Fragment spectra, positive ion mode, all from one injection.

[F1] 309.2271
57.034,0.04 59.050,1.00(C3H7O+) 115.076,0.03 117.091,0.41(C6H13O2+ (C9H20O4 lost)) 175.133,0.07(C9H19O3+ (C6H14O3 lost)) 185.117,0.07 209.133,0.03 237.164,0.05 263.179,0.03 267.174,0.04 281.190,0.05 291.174,0.04
Result: Ion formula C15H33O6+; adduct and structure open. Likely class: Organooxygen compounds. tR 1739 s.

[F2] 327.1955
59.050,1.00(C3H7O+) 98.985,0.36 115.076,0.24(C6H11O2+) 117.091,0.77(C6H13O2+) 174.992,0.13 175.133,0.24(C9H19O3+ (C12H8 lost)) 187.112,0.12(C13H15O+ (C8H12O2 lost)) 209.132,0.09(C16H17+ (C5H10O3 lost)) 235.148,0.08(C18H19+ (C3H8O3 lost)) 237.127,0.10(C17H17O+ (C4H10O2 lost)) 237.164,0.14(C18H21+ (C3H6O3 lost)) 253.159,0.09(C18H21O+ (C3H6O2 lost)) 255.138,0.12(C17H19O2+ (C4H8O lost)) 255.174,0.10(C18H23O+ (C3H4O2 lost)) 263.179,0.09(C20H23+ (CH2O2 + H2O lost)) 267.174,0.09(C19H23O+ (C2H4O2 lost)) 281.190,0.14(C20H25O+ (CH2O2 lost)) 283.169,0.08(C19H23O2+ (C2H4O lost)) 291.174,0.13(C21H23O+ (2 H2O lost)) 309.185,0.42(C21H25O2+ (H2O lost)) 309.226,0.19 327.195,0.72(precursor)
Result: Ion formula C21H27O3+; adduct and structure open. tR 1732 s.

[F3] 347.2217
127.076,0.17(C7H11O2+) 187.112,0.14(C13H15O+ (C8H16O3 lost)) 201.127,0.12(C14H17O+ (C7H14O3 lost)) 227.143,0.12(C16H19O+ (C5H12O3 lost)) 239.143,0.25 243.138,0.25(C16H19O2+ (C5H12O2 lost)) 245.154,0.12(C16H21O2+ (C5H10O2 lost)) 251.143,0.15(C18H19O+ (C3H12O3 lost)) 253.159,0.13(C18H21O+ (C3H10O3 lost)) 255.174,0.42(C18H23O+ (C3H8O3 lost)) 257.153,0.32(C17H21O2+ (C4H10O2 lost)) 269.153,0.20(C18H21O2+ (C3H10O2 lost)) 287.128,0.12 287.164,0.18(C18H23O3+ (C3H8O lost)) 293.190,0.34(C21H25O+ (3 H2O lost)) 311.200,1.00(C21H27O2+ (2 H2O lost)) 328.199,0.13 329.065,0.28 329.102,0.38 329.173,0.18 329.211,0.73(C21H29O3+ (H2O lost)) 347.221,0.62(precursor)
Result: Ion formula C21H31O4+; adduct and structure open. tR 1745 s.
Ranked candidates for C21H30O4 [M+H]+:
  Corticosterone, CC12CCC(=O)C=C1CCC1C2C(O)CC2(C)C(C(=O)CO)CCC12 0.23
  CC#CCCC(O)C=CC1C(O)CC2CC(=CCCCC(=O)O)CC21 0.06
  13,14-dehydro-15-cyclohexyl Carbaprostacyclin, O=C(O)CCCC=C1CC2CC(O)C(C#CC3(O)CCCCC3)C2C1 0.04
  6beta,11alpha-Dihydroxyprogesterone, CC(=O)C1CCC2C3CC(O)C4=CC(=O)CCC4(C)C3C(O)CC12C 0.04
  something else 0.63

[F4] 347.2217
127.075,0.06(C7H11O2+) 135.080,0.05(C9H11O+) 145.101,0.07(C11H13+) 187.112,0.10(C13H15O+ (C8H16O3 lost)) 201.127,0.05(C14H17O+ (C7H14O3 lost)) 215.143,0.04(C15H19O+ (C6H12O3 lost)) 217.122,0.06(C14H17O2+ (C7H14O2 lost)) 237.164,0.06(C18H21+ (C3H10O4 lost)) 239.143,0.13 245.153,0.16(C16H21O2+ (C5H10O2 lost)) 253.159,0.10(C18H21O+ (C3H10O3 lost)) 255.174,0.46(C18H23O+ (C3H8O3 lost)) 257.153,0.20(C17H21O2+ (C4H10O2 lost)) 269.153,0.04(C18H21O2+ (C3H10O2 lost)) 273.185,0.04(C18H25O2+ (C3H6O2 lost)) 287.055,0.06 293.190,0.15(C21H25O+ (3 H2O lost)) 311.200,1.00(C21H27O2+ (2 H2O lost)) 312.204,0.06 329.102,0.18 329.211,0.52(C21H29O3+ (H2O lost)) 347.221,0.20(precursor)
Result: Likely formula C21H30O4 ([M+H]+, ion C21H31O4+). tR 1777 s.
Ranked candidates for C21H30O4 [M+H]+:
  13,14-dehydro-15-cyclohexyl Carbaprostacyclin, O=C(O)CCCC=C1CC2CC(O)C(C#CC3(O)CCCCC3)C2C1 0.07
  CC#CCCC(C)(O)C=CC1CCC(=O)C1CC=CCCCC(=O)O 0.06
  something else 0.87

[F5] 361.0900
265.159,0.03 269.190,0.04 271.169,0.04 273.185,0.04 279.174,0.05 283.169,0.06 285.076,0.07(C16H13O5+ (C2H4O3 lost)) 297.076,0.14(C17H13O5+ (CH2O2 + H2O lost)) 297.185,0.09 299.201,0.08 301.180,0.06 307.206,0.05 315.086,0.08(C17H15O6+ (CH2O2 lost)) 315.195,0.25 325.070,0.03 325.180,0.06 325.216,0.10 343.081,1.00(C18H15O7+ (H2O lost)) 343.191,0.07 343.226,0.15 344.085,0.04 361.092,0.17(precursor)
Result: Likely formula C18H16O8 ([M+H]+, ion C18H17O8+). tR 1738 s.
Ranked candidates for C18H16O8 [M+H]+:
  versiconol, O=C1c2cc(O)cc(O)c2C(=O)c2c1cc(O)c(C(CO)CCO)c2O 0.13
  Cc1cc(O)c(C=O)c2c1COc1c(CO)c(O)c3c(c1O2)C(O)OC3 0.08
  something else 0.79

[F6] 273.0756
135.044,0.05(C8H7O2+ (C7H6O3 lost)) 163.039,0.46(C9H7O3+ (C6H6O2 lost)) 187.039,0.04 196.133,0.04 205.050,0.10(C11H9O4+ (C4H4O lost)) 227.070,0.22(C14H11O3+ (CH2O2 lost)) 255.065,1.00(C15H11O4+ (H2O lost)) 256.069,0.05 273.076,0.06(precursor)
Result: Likely formula C15H12O5 ([M+H]+, ion C15H13O5+). Likely class: Benzofurans. tR 1773 s.
Ranked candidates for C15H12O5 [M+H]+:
  Isopestacin, Cc1cc(O)c2c(c1)C(c1c(O)cccc1O)OC2=O 0.19
  Cc1cc(O)c2c(c1)C(=O)OC2c1c(O)cccc1O 0.15
  1,6,10-trihydroxy-8-methyl-6H-benzo[c][1]benzoxepin-11-one, Cc1cc(O)c2c(c1)C(O)Oc1cccc(O)c1C2=O 0.05
  2,3-bis(furan-2-ylmethylidene)-4-oxopentanoic acid, CC(=O)C(=Cc1ccco1)C(=Cc1ccco1)C(=O)O 0.03
  something else 0.58

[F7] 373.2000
91.058,0.53 119.086,0.70(C9H11+) 129.055,0.21(C6H9O3+) 135.080,0.21(C9H11O+) 147.065,0.35(C6H11O4+) 175.075,0.26(C11H11O2+ (C11H18O3 lost)) 189.091,0.24(C12H13O2+ (C10H16O3 lost)) 201.091,0.24(C13H13O2+ (C9H16O3 lost)) 203.070,0.76(C12H11O3+ (C10H18O2 lost)) 217.086,0.42(C13H13O3+ (C9H16O2 lost)) 267.138,0.22(C18H19O2+ (C4H10O3 lost)) 281.154,0.21(C19H21O2+ (C3H8O3 lost)) 291.174,0.46(C21H23O+ (CH6O4 lost)) 295.169,0.31(C20H23O2+ (C2H6O3 lost)) 309.185,0.55(C21H25O2+ (CH2O2 + H2O lost)) 311.200,0.42(C21H27O2+ (CH2O3 lost)) 313.180,0.25(C20H25O3+ (C2H4O2 lost)) 319.169,0.44(C22H23O2+ (3 H2O lost)) 327.196,0.40(C21H27O3+ (CH2O2 lost)) 337.180,1.00(C22H25O3+ (2 H2O lost)) 355.190,0.90(C22H27O4+ (H2O lost)) 373.201,0.60(precursor)
Result: Best ion formula, uncertain: C22H29O5+. Another ion of the same compound would help confirm this. tR 1730 s.

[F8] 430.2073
98.985,0.07 213.102,0.06 239.106,0.07 257.117,0.07 271.133,0.12(C17H19O3+ (C3H13NO6 lost)) 275.128,0.07 289.143,0.28(C17H21O4+ (C3H11NO5 lost)) 299.128,0.13(C18H19O4+ (C2H13NO5 lost)) 303.122,0.20(C17H19O5+ (C3H13NO4 lost)) 313.143,0.31(C19H21O4+ (CH11NO5 lost)) 315.159,0.06(C19H23O4+ (CH9NO5 lost)) 317.138,0.46(C18H21O5+ (C2H11NO4 lost)) 331.154,0.33(C19H23O5+ (CH9NO4 lost)) 333.169,0.06(C19H25O5+ (CH7NO4 lost)) 341.138,0.11(C20H21O5+ (H11NO4 lost)) 345.133,0.17(C19H21O6+ (CH11NO3 lost)) 349.164,0.07(C19H25O6+ (CH7NO3 lost)) 359.149,0.42(C20H23O6+ (H9NO3 lost)) 363.143,0.18(C19H23O7+ (CH9NO2 lost)) 377.159,1.00(C20H25O7+ (2 H2O + NH3 lost)) 378.162,0.06 395.170,0.08(C20H27O8+ (H2O + NH3 lost))
Result: Likely formula C20H28O9 ([M+NH4]+, ion C20H32NO9+). tR 1730 s.

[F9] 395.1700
185.117,0.41(C10H17O3+) 239.106,0.63 253.122,0.38(C17H17O2+ (C3H10O6 lost)) 257.117,0.76(C16H17O3+ (C4H10O5 lost)) 271.133,0.63(C17H19O3+ (C3H8O5 lost)) 271.169,0.26(C18H23O2+ (C2H4O6 lost)) 281.117,0.37(C18H17O3+ (C2H10O5 lost)) 289.143,0.58(C17H21O4+ (C3H6O4 lost)) 299.128,0.81(C18H19O4+ (C2H8O4 lost)) 299.164,0.43(C19H23O3+ (CH4O5 lost)) 303.122,0.78(C17H19O5+ (C3H8O3 lost)) 313.143,0.73(C19H21O4+ (CH6O4 lost)) 317.138,1.00(C18H21O5+ (C2H6O3 lost)) 331.154,0.56(C19H23O5+ (CH2O2 + H2O lost)) 341.175,0.39 341.210,0.41 345.133,0.39(C19H21O6+ (CH6O2 lost)) 359.149,0.27(C20H23O6+ (2 H2O lost)) 359.185,0.35 359.221,0.45 363.143,0.26(C19H23O7+ (CH4O lost)) 377.159,0.36(C20H25O7+ (H2O lost))
Result: Likely formula C20H26O8 ([M+H]+, ion C20H27O8+). tR 1747 s.
Ranked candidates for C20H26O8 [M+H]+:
  C=C1CC2OC(=O)C(C)C2C(CC(=O)O)(C(=O)OC)C1CCC(C)=CC(=O)O 0.06
  Penicichrysogene A, C=C1CC2OC(=O)C(C)C2C(CC(=O)O)(C(=O)O)C1CCC(C)=CC(=O)OC 0.05
  COC(=O)C(C)C1OC(=O)C=C2C1C(O)C1OC(=O)C3(C)CCC(O)C2(C)C13 0.03
  something else 0.86

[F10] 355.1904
59.050,0.33(C3H7O+) 117.091,0.34(C6H13O2+) 137.060,0.31(C8H9O2+) 151.075,0.20(C9H11O2+) 157.101,0.10(C12H13+ (C10H14O4 lost)) 171.117,0.16(C13H15+ (C9H12O4 lost)) 175.133,0.11(C9H19O3+ (C13H8O lost)) 185.133,0.10(C14H17+ (C8H10O4 lost)) 187.133,0.43(C10H19O3+ (C12H8O lost)) 189.127,0.28(C13H17O+ (C9H10O3 lost)) 201.091,0.19(C13H13O2+ (C9H14O2 lost)) 209.133,0.13(C16H17+ (C6H10O4 lost)) 235.148,0.10(C18H19+ (C4H8O4 lost)) 237.127,0.20(C17H17O+ (C5H10O3 lost)) 249.185,0.13 281.190,0.12(C20H25O+ (C2H2O3 lost)) 291.174,0.24(C21H23O+ (CH2O2 + H2O lost)) 309.185,0.65(C21H25O2+ (CH2O2 lost)) 309.226,0.12 319.169,0.22(C22H23O2+ (2 H2O lost)) 337.180,0.44(C22H25O3+ (H2O lost)) 355.190,1.00(precursor)
Result: Ion formula C22H27O4+; adduct and structure open. tR 1743 s.

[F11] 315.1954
91.055,1.00(C7H7+) 92.058,0.53 127.075,0.04(C7H11O2+ (C13H16O lost)) 149.023,0.44(C8H5O3+ (C12H22 lost)) 150.027,0.31 157.101,0.04(C12H13+ (C8H14O3 lost)) 173.096,0.07(C12H13O+ (C8H14O2 lost)) 187.112,0.14(C13H15O+ (C7H12O2 lost)) 209.133,0.05(C16H17+ (C4H10O3 lost)) 228.065,0.05 235.148,0.06(C18H19+ (C2H8O3 lost)) 237.164,0.06(C18H21+ (C2H6O3 lost)) 239.143,0.05(C17H19O+ (C3H8O2 lost)) 243.065,0.11 246.076,0.05 255.174,0.10(C18H23O+ (C2H4O2 lost)) 261.076,0.18 261.164,0.08(C20H21+ (3 H2O lost)) 262.079,0.05 279.174,0.26(C20H23O+ (2 H2O lost)) 297.185,0.32(C20H25O2+ (H2O lost)) 315.195,0.76(precursor)
Result: Ion formula C20H27O3+; adduct and structure open. tR 1762 s.

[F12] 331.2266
91.055,0.18(C7H7+) 98.985,0.30 140.071,0.15 179.143,0.14(C12H19O+ (C9H12O2 lost)) 223.148,0.24 225.127,0.16 239.179,0.14(C18H23+ (C3H8O3 lost)) 240.146,0.15 241.159,0.16(C17H21O+ (C4H10O2 lost)) 253.159,0.16(C18H21O+ (C3H10O2 lost)) 271.133,0.15 271.169,0.16(C18H23O2+ (C3H8O lost)) 273.185,0.38(C18H25O2+ (C3H6O lost)) 277.195,0.20(C21H25+ (3 H2O lost)) 287.055,0.70 295.169,0.25 295.206,0.48(C21H27O+ (2 H2O lost)) 312.058,0.17 312.204,0.16 313.180,0.64 313.216,0.70(C21H29O2+ (H2O lost)) 331.227,1.00(precursor)
Result: Ion formula C21H31O3+; adduct and structure open. tR 1733 s.
Ranked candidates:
  Alfadolone, CC12CC(=O)C3C(CCC4CC(O)CCC43C)C1CCC2C(=O)CO as [M+H-H2O]+ 0.25
  CC(=O)C1(O)CCC2C3CCC4CC(O)CCC4(C)C3C(=O)CC21C as [M+H-H2O]+ 0.17
  CC1CC2(C)C(=CC1=O)CCC1C3CCC(C)(O)C3(C)CC3OC312 as [M+H]+ 0.08
  something else 0.50

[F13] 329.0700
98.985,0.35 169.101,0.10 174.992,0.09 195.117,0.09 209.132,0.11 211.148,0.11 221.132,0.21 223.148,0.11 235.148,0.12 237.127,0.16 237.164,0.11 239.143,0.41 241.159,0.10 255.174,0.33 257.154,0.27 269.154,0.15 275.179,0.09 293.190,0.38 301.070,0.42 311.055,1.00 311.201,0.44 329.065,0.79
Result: No confident match or formula. tR 1735 s.

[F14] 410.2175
223.148,0.22(C17H19+ (C4H13NO7 lost)) 237.127,0.10 251.143,0.24(C18H19O+ (C3H13NO6 lost)) 255.174,0.11(C18H23O+ (C3H9NO6 lost)) 267.138,0.10(C18H19O2+ (C3H13NO5 lost)) 269.153,1.00(C18H21O2+ (C3H11NO5 lost)) 279.138,0.18(C19H19O2+ (C2H13NO5 lost)) 283.169,0.12(C19H23O2+ (C2H9NO5 lost)) 287.164,0.37(C18H23O3+ (C3H9NO4 lost)) 293.154,0.18(C20H21O2+ (CH11NO5 lost)) 297.148,0.47(C19H21O3+ (C2H11NO4 lost)) 311.164,0.80(C20H23O3+ (CH9NO4 lost)) 311.200,0.22 313.180,0.15(C20H25O3+ (CH7NO4 lost)) 315.159,0.16(C19H23O4+ (C2H9NO3 lost)) 329.175,0.91(C20H25O4+ (CH7NO3 lost)) 329.209,0.12 339.159,0.26(C21H23O4+ (H9NO3 lost)) 347.185,0.34(C20H27O5+ (CH5NO2 lost)) 357.169,0.99(C21H25O5+ (2 H2O + NH3 lost)) 357.202,0.10 375.180,0.74(C21H27O6+ (H2O + NH3 lost))
Result: Likely formula C21H28O7 ([M+NH4]+, ion C21H32NO7+). tR 1766 s.

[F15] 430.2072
127.076,0.12(C7H11O2+) 131.082,0.05 173.092,0.08 213.102,0.12 257.117,0.04 258.124,0.05 271.133,0.05(C17H19O3+ (C3H13NO6 lost)) 281.117,0.03 289.143,0.12(C17H21O4+ (C3H11NO5 lost)) 299.128,0.08(C18H19O4+ (C2H13NO5 lost)) 300.134,0.04 313.143,0.18(C19H21O4+ (CH11NO5 lost)) 315.159,0.06(C19H23O4+ (CH9NO5 lost)) 317.138,0.30(C18H21O5+ (C2H11NO4 lost)) 318.144,0.06 331.154,0.18(C19H23O5+ (CH9NO4 lost)) 333.170,0.04 341.138,0.05(C20H21O5+ (H11NO4 lost)) 345.133,0.05(C19H21O6+ (CH11NO3 lost)) 359.149,0.34(C20H23O6+ (H9NO3 lost)) 377.159,1.00(C20H25O7+ (2 H2O + NH3 lost)) 378.163,0.08
Result: Likely formula C20H28O9 ([M+NH4]+, ion C20H32NO9+). tR 1778 s.

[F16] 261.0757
67.055,0.03 109.102,0.05 159.081,0.05(C11H11O+ (C3H2O4 lost)) 187.075,0.14(C12H11O2+ (C2H2O3 lost)) 195.029,0.09(C9H7O5+ (C5H6 lost)) 199.133,0.09 201.055,0.03 215.070,0.31(C13H11O3+ (CH2O2 lost)) 217.086,0.03 233.081,0.07(C13H13O4+ (CO lost)) 243.065,1.00(C14H11O4+ (H2O lost)) 244.069,0.05 261.076,0.42(precursor)
Result: Ion formula C14H13O5+; adduct and structure open. Likely class: Benzodioxins. tR 1766 s.

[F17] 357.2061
115.039,0.09(C5H7O3+) 161.096,0.13(C11H13O+ (C11H16O3 lost)) 176.120,0.05 177.091,0.16(C11H13O2+ (C11H16O2 lost)) 209.133,0.14(C16H17+ (C6H12O4 lost)) 211.148,0.09(C16H19+ (C6H10O4 lost)) 237.164,0.08(C18H21+ (C4H8O4 lost)) 249.185,0.56(C16H25O2+ (C6H4O2 lost)) 250.188,0.15 251.143,0.06(C18H19O+ (C4H10O3 lost)) 265.159,0.06(C19H21O+ (C3H8O3 lost)) 269.154,0.06(C18H21O2+ (C4H8O2 lost)) 279.174,0.06(C20H23O+ (C2H6O3 lost)) 283.169,1.00(C19H23O2+ (C3H6O2 lost)) 284.176,0.12 297.149,0.06(C19H21O3+ (C3H8O lost)) 297.185,0.12(C20H25O2+ (C2H4O2 lost)) 307.169,0.04 311.201,0.18(C21H27O2+ (CH2O2 lost)) 325.180,0.08(C21H25O3+ (CH4O lost)) 339.195,0.14(C22H27O3+ (H2O lost)) 357.206,0.61(precursor)
Result: Ion formula C22H29O4+; adduct and structure open. tR 1776 s.

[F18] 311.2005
179.034,0.06 183.117,0.04(C14H15+ (C7H12O2 lost)) 187.112,0.15(C13H15O+ (C8H12O lost)) 195.117,0.04(C15H15+ (C6H12O2 lost)) 196.060,0.08 197.133,0.08(C15H17+ (C6H10O2 lost)) 209.133,0.05(C16H17+ (C5H10O2 lost)) 221.133,0.04(C17H17+ (C4H10O2 lost)) 222.040,0.14 223.148,0.05(C17H19+ (C4H8O2 lost)) 235.148,0.11(C18H19+ (C3H8O2 lost)) 237.127,0.05(C17H17O+ (C4H10O lost)) 237.164,0.10(C18H21+ (C3H6O2 lost)) 239.066,0.07 239.143,0.15(C17H19O+ (C4H8O lost)) 241.159,0.04(C17H21O+ (C4H6O lost)) 251.143,0.07(C18H19O+ (C3H8O lost)) 253.159,0.17(C18H21O+ (C3H6O lost)) 275.180,0.09(C21H23+ (2 H2O lost)) 293.155,0.05 293.190,0.35(C21H25O+ (H2O lost)) 311.200,1.00(precursor)
Result: Ion formula C21H27O2+; adduct and structure open. tR 1788 s.

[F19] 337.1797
125.060,0.09(C7H9O2+) 137.060,0.08(C8H9O2+) 151.075,0.14(C9H11O2+ (C13H14O lost)) 181.101,0.08(C14H13+ (C8H12O3 lost)) 183.117,0.08(C14H15+ (C8H10O3 lost)) 185.096,0.09(C13H13O+ (C9H12O2 lost)) 187.133,0.29(C10H19O3+ (C12H6 lost)) 195.116,0.09 199.112,0.11(C14H15O+ (C8H10O2 lost)) 209.132,0.21(C16H17+ (C6H8O3 lost)) 211.112,0.14(C15H15O+ (C7H10O2 lost)) 219.117,0.11(C17H15+ (C5H10O3 lost)) 237.127,0.25(C17H17O+ (C5H8O2 lost)) 265.122,0.18(C18H17O2+ (C4H8O lost)) 273.163,0.10(C21H21+ (CH2O2 + H2O lost)) 277.158,0.08(C20H21O+ (C2H4O2 lost)) 281.153,0.19(C19H21O2+ (C3H4O lost)) 291.174,0.23(C21H23O+ (CH2O2 lost)) 301.159,0.11(C22H21O+ (2 H2O lost)) 309.185,0.55(C21H25O2+ (CO lost)) 319.169,0.32(C22H23O2+ (H2O lost)) 337.180,1.00(precursor)
Result: Ion formula C22H25O3+; adduct and structure open. tR 1741 s.

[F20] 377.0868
285.039,0.24(C15H9O6+ (C3H8O3 lost)) 297.039,0.29(C16H9O6+ (C2H8O3 lost)) 299.055,0.28(C16H11O6+ (C2H6O3 lost)) 303.050,0.06(C15H11O7+ (C3H6O2 lost)) 311.055,0.20(C17H11O6+ (CH6O3 lost)) 313.070,0.20(C17H13O6+ (CH2O2 + H2O lost)) 313.143,0.03 323.055,0.55(C18H11O6+ (3 H2O lost)) 327.050,0.05(C17H11O7+ (CH6O2 lost)) 331.154,0.04 341.065,1.00(C18H13O7+ (2 H2O lost)) 341.211,0.08 342.069,0.06 345.060,0.12(C17H13O8+ (CH4O lost)) 359.076,0.35(C18H15O8+ (H2O lost)) 377.087,0.15(precursor)
Result: Likely formula C18H16O9 ([M+H]+, ion C18H17O9+). tR 1769 s.
Ranked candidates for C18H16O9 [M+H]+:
  O=C1c2cc(O)cc(O)c2C(=O)c2c1cc(O)c(C(CO)C(O)CO)c2O (in silico) 0.14
  something else 0.86

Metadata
Source: Aspergillus nidulans
Mass spectrometer: Q Exactive
Study design: Aspergillus nidulans wild type is compared with a strain in which the histone deacetylase RpdA is knocked down, to see how HDAC loss changes the secondary metabolome. Three biological replicates of each strain were extracted with organic solvent.
Preparation in this study: Organic solvent extracts of fungal cultures analysed by LC-MS/MS on a Q Exactive.
Genotype: wild type
Extract: organic solvent extract
Strain: FGSC A4
Study: Effect of HDAC inhibition on metabolome of Aspergillus nidulans and discovery of many aspercryptins
